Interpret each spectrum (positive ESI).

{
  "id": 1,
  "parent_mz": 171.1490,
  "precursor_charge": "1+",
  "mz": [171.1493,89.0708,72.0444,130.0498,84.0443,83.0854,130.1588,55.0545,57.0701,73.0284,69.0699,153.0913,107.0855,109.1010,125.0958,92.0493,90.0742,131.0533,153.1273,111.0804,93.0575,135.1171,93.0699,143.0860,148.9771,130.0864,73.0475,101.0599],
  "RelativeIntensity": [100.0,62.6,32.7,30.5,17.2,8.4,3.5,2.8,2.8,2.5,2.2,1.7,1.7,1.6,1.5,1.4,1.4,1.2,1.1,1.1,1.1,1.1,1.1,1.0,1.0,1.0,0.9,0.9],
  "ann": ["precursor","C3H9N2O+ loss of C6H10","C3H6NO+ loss of C6H13N","","C4H6NO+ loss of C5H13N","C6H11+ loss of C3H8N2O","","C4H7+","C4H9+","","","","","","","","","","","","","","","","","","",""]
}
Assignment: C9H19N2O+; most likely C9H18N2O as [M+H]+. No structure assigned. (p = 0.92). Retention time: 8.3 min.
Possible structures for C9H18N2O [M+H]+ (probability): 3-Cyclohexyl-1,1-dimethylurea, CN(C)C(=O)NC1CCCCC1: 0.14 | something else: 0.86

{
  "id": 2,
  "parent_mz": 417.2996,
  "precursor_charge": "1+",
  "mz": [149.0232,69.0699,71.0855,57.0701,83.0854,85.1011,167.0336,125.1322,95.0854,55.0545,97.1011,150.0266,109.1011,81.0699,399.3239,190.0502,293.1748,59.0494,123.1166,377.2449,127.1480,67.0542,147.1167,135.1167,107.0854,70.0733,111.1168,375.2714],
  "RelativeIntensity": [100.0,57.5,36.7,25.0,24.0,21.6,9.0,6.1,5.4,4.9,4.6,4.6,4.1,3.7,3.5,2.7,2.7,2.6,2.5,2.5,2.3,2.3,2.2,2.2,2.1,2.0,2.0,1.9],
  "ann": ["C8H5O3+","C5H9+","C5H11+","C4H9+","C6H11+","C6H13+","C8H7O4+","C9H17+","","C4H7+","","","","","","","","","","","C9H19+","","","","","","C8H15+",""]
}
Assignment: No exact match. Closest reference: a known compound, CC(CC(=O)OCC=CCO)C1CCC2C3CCC4CC(O)CCC4(C)C3CCC12C ([M+H]+ 433.3312), shifted by -16.0313 (-CH4). That gives C26H40O4 ([M+H]+). The formula is firmer than the structure. Retention time: 8.4 min.

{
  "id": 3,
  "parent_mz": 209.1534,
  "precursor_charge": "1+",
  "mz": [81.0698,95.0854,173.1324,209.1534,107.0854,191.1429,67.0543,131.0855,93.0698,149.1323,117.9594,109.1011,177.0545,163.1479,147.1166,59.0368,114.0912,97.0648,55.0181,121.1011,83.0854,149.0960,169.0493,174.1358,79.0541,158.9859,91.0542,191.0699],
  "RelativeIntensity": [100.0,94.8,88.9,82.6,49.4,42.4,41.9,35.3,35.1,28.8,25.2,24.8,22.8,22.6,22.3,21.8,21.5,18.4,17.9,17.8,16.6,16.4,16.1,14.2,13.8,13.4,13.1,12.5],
  "ann": ["C6H9+","C7H11+","C13H17+ loss of 2 H2O","precursor","C8H11+","C13H19O+ loss of H2O","C5H7+","C10H11+ loss of C3H10O2","C7H9+","C11H17+ loss of C2H4O2","","C8H13+","","C12H19+ loss of CH2O2","C11H15+ loss of C2H6O2","","","C6H9O+","C3H3O+","C9H13+ loss of C4H8O2","C6H11+","C10H13O+ loss of C3H8O","","","C6H7+","","C7H7+",""]
}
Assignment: The ion is C13H21O2+. (p = 1.00). Retention time: 8.4 min.

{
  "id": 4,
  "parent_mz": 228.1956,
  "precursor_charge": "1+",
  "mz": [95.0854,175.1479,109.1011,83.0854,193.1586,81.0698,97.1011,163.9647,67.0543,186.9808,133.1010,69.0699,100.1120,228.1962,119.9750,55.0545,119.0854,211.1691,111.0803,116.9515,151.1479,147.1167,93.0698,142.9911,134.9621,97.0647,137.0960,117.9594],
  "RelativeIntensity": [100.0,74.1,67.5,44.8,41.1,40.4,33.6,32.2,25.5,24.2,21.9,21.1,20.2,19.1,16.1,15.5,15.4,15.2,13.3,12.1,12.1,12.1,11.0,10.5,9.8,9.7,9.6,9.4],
  "ann": ["C7H11+","C13H19+ loss of 2 H2O + NH3","C8H13+","C6H11+","C13H21O+ loss of H2O + NH3","C6H9+","C7H13+","","C5H7+","","C10H13+ loss of C3H13NO2","C5H9+","C6H14N+","precursor","","C4H7+","C9H11+","C13H23O2+ loss of NH3","C7H11O+","","C11H19+ loss of C2H7NO2","C11H15+ loss of C2H11NO2","C7H9+","","","C6H9O+","",""]
}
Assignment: The ion is C13H26NO2+. Class: Fatty Acyls. (p = 1.00). Retention time: 8.5 min.

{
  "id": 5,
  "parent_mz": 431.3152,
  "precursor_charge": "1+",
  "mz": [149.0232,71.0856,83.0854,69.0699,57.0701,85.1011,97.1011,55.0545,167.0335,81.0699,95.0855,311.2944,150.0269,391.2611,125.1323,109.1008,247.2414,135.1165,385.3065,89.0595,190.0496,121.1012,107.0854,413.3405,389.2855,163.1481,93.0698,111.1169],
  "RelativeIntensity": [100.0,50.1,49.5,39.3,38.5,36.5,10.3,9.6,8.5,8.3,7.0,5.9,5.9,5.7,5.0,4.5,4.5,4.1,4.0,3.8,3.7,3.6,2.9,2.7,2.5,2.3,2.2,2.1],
  "ann": ["C8H5O3+","C5H11+","C6H11+","C5H9+","C4H9+","C6H13+","C7H13+","C4H7+","C8H7O4+","C6H9+","C7H11+","C20H39O2+","","","C9H17+","C8H13+","C18H31+","C10H15+","","","","","","","","","",""]
}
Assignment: The ion is C27H43O4+. (p = 0.97). Retention time: 8.5 min.

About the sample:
Source given for the study: built environment
Mass spectrometer: Q Exactive
Study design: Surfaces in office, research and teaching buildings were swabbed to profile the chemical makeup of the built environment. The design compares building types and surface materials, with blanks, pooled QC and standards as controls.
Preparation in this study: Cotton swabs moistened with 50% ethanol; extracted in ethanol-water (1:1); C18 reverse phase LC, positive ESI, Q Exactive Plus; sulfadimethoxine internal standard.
Sample metadata: surface location: elevatorFloor; extract: 50% ethanol; setting: research building; material: cloth surface swab; method: C18 positive ESI Q Exactive Plus
Title: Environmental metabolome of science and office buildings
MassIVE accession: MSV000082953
